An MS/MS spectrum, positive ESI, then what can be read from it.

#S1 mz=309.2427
55.055:27[C4H7+] 67.055:22[C5H7+] 71.086:32[C5H11+] 73.065:36[C4H9O+] 81.070:30[C6H9+] 95.086:23[C7H11+] 99.081:22[C6H11O+] 117.055:100[C5H9O3+] 121.101:22 179.055:25
Interpretation: Composition C19H33O3+; not identified further. Elutes at 320 s.

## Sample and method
Sample origin: Mus musculus
Acquired on: Q Exactive
Run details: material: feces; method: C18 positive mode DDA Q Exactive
Data set: Maternal Infant Mouse Antibiotics
